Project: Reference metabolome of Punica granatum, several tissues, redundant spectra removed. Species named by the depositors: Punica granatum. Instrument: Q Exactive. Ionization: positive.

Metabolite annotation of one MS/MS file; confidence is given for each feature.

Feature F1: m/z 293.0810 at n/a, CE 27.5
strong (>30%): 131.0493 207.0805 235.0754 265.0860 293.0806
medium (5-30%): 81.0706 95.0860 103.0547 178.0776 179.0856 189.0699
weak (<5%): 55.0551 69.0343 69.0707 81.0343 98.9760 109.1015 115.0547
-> Composition C18H13O4+; not identified further.
Peak formulas, by exact mass: 69.0343 = C4H5O+; 81.0343 = C5H5O+; 103.0547 = C8H7+; 115.0547 = C9H7+; 131.0493 = C9H7O+; 179.0856 = C14H11+; 189.0699 = C15H9+; 207.0805 = C15H11O+ (C3H2O3 lost); 235.0754 = C16H11O2+ (C2H2O2 lost); 265.0860 = C17H13O3+ (CO lost); 293.0806 = C18H13O4+ (precursor)

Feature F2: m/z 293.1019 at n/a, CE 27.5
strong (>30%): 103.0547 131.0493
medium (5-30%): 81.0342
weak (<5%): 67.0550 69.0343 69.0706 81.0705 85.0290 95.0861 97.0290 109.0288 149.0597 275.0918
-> Composition C15H17O6+; not identified further. Class: Cinnamic acids and derivatives.
Peak formulas, by exact mass: 69.0343 = C4H5O+; 81.0342 = C5H5O+; 85.0290 = C4H5O2+; 103.0547 = C8H7+; 131.0493 = C9H7O+

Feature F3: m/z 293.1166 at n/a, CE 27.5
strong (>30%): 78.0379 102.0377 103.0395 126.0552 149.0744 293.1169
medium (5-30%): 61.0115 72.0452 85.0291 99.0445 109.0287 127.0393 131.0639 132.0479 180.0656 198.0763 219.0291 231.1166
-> Composition C11H21N2O5S+; not identified further.
Peak formulas, by exact mass: 61.0115 = C2H5S+; 72.0452 = C3H6NO+; 78.0379 = C2H8NS+; 85.0291 = C4H5O2+; 99.0445 = C5H7O2+; 102.0377 = C4H8NS+; 103.0395 = C4H7O3+; 109.0287 = C6H5O2+; 126.0552 = C6H8NO2+; 127.0393 = C6H7O3+; 131.0639 = C5H11N2S+; 132.0479 = C5H10NOS+; 149.0744 = C5H13N2OS+; 180.0656 = C9H10NO3+; 198.0763 = C9H12NO4+ (C2H9NOS lost); 231.1166 = C10H19N2O2S+ (CH2O3 lost); 293.1169 = C11H21N2O5S+ (precursor)

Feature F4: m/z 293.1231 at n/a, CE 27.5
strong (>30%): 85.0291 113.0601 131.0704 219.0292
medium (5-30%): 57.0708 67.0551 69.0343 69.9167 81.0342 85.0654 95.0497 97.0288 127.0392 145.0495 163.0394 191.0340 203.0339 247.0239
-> Likely formula C12H20O8 ([M+H]+, ion C12H21O8+).
Ranked candidates for C12H20O8 [M+H]+: CC1(C)COC(=O)C1OC1OC(CO)C(O)C(O)C1O 0.20; other 0.80
Peak formulas, by exact mass: 57.0708 = C4H9+; 67.0551 = C5H7+; 69.0343 = C4H5O+; 81.0342 = C5H5O+; 85.0291 = C4H5O2+; 85.0654 = C5H9O+; 95.0497 = C6H7O+; 97.0288 = C5H5O2+; 113.0601 = C6H9O2+; 127.0392 = C6H7O3+; 131.0704 = C6H11O3+; 145.0495 = C6H9O4+; 163.0394 = C9H7O3+; 191.0340 = C10H7O4+

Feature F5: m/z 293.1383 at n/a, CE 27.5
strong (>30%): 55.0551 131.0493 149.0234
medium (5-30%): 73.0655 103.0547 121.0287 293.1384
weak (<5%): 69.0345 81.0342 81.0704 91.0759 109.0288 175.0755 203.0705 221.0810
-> Composition C16H21O5+; not identified further.
Peak formulas, by exact mass: 55.0551 = C4H7+; 73.0655 = C4H9O+; 81.0342 = C5H5O+; 103.0547 = C8H7+; 121.0287 = C7H5O2+; 131.0493 = C9H7O+; 149.0234 = C8H5O3+; 293.1384 = C16H21O5+ (precursor)

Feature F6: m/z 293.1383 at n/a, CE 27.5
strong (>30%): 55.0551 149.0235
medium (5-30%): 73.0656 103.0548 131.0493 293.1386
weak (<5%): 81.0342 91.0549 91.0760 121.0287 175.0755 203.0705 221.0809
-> Composition C16H21O5+; not identified further.
Peak formulas, by exact mass: 55.0551 = C4H7+; 73.0656 = C4H9O+; 91.0760 = C4H11O2+; 103.0548 = C8H7+; 121.0287 = C7H5O2+; 131.0493 = C9H7O+; 149.0235 = C8H5O3+; 221.0809 = C12H13O4+ (C4H8O lost); 293.1386 = C16H21O5+ (precursor)

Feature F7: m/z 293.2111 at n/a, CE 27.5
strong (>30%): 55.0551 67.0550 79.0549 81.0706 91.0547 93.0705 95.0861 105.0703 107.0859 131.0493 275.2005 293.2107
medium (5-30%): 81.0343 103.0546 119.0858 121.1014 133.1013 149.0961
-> Composition C18H29O3+; not identified further. Class: Fatty Acyls.
Peak formulas, by exact mass: 55.0551 = C4H7+; 67.0550 = C5H7+; 79.0549 = C6H7+; 81.0343 = C5H5O+; 81.0706 = C6H9+; 91.0547 = C7H7+; 93.0705 = C7H9+; 95.0861 = C7H11+; 103.0546 = C8H7+; 105.0703 = C8H9+; 107.0859 = C8H11+; 119.0858 = C9H11+; 121.1014 = C9H13+; 131.0493 = C9H7O+; 133.1013 = C10H13+; 149.0961 = C10H13O+; 275.2005 = C18H27O2+ (H2O lost); 293.2107 = C18H29O3+ (precursor)

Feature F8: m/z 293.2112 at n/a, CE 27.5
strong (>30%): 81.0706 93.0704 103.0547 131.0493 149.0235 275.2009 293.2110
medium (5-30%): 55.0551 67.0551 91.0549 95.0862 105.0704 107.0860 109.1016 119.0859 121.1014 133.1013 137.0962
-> Composition C18H29O3+; not identified further.
Peak formulas, by exact mass: 55.0551 = C4H7+; 67.0551 = C5H7+; 81.0706 = C6H9+; 91.0549 = C7H7+; 93.0704 = C7H9+; 95.0862 = C7H11+; 103.0547 = C8H7+; 105.0704 = C8H9+; 107.0860 = C8H11+; 109.1016 = C8H13+; 119.0859 = C9H11+; 121.1014 = C9H13+; 131.0493 = C9H7O+; 133.1013 = C10H13+; 137.0962 = C9H13O+; 275.2009 = C18H27O2+ (H2O lost); 293.2110 = C18H29O3+ (precursor)

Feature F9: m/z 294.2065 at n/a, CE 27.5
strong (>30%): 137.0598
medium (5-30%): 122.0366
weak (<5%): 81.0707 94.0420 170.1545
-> Composition C17H28NO3+; not identified further. Class: Phenols.
Peak formulas, by exact mass: 137.0598 = C8H9O2+

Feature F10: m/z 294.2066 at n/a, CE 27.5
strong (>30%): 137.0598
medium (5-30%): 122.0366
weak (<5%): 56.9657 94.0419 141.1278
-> Composition C17H28NO3+; not identified further. Class: Phenols.
Peak formulas, by exact mass: 137.0598 = C8H9O2+

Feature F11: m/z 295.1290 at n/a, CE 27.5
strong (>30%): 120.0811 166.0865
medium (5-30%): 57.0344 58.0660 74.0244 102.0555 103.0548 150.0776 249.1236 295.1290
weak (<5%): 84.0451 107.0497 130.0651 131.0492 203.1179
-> Likely formula C14H18N2O5 ([M+H]+, ion C14H19N2O5+). Class: Carboxylic acids and derivatives.
Ranked candidates for C14H18N2O5 [M+H]+: CC(C(=O)NC(Cc1ccccc1)C(=O)O)C(N)C(=O)O (in silico) 0.19; other 0.81
Peak formulas, by exact mass: 57.0344 = C3H5O+; 58.0660 = C3H8N+; 74.0244 = C2H4NO2+; 102.0555 = C4H8NO2+; 103.0548 = C8H7+; 120.0811 = C8H10N+; 166.0865 = C9H12NO2+; 249.1236 = C13H17N2O3+ (CH2O2 lost); 295.1290 = C14H19N2O5+ (precursor)

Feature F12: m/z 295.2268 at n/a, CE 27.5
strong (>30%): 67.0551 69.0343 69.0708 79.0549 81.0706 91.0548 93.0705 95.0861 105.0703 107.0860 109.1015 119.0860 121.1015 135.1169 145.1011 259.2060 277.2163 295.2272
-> Composition C18H31O3+; not identified further.
Peak formulas, by exact mass: 67.0551 = C5H7+; 69.0343 = C4H5O+; 69.0708 = C5H9+; 79.0549 = C6H7+; 81.0706 = C6H9+; 91.0548 = C7H7+; 93.0705 = C7H9+; 95.0861 = C7H11+; 105.0703 = C8H9+; 107.0860 = C8H11+; 109.1015 = C8H13+; 119.0860 = C9H11+; 121.1015 = C9H13+; 135.1169 = C10H15+; 145.1011 = C11H13+; 259.2060 = C18H27O+ (2 H2O lost); 277.2163 = C18H29O2+ (H2O lost); 295.2272 = C18H31O3+ (precursor)
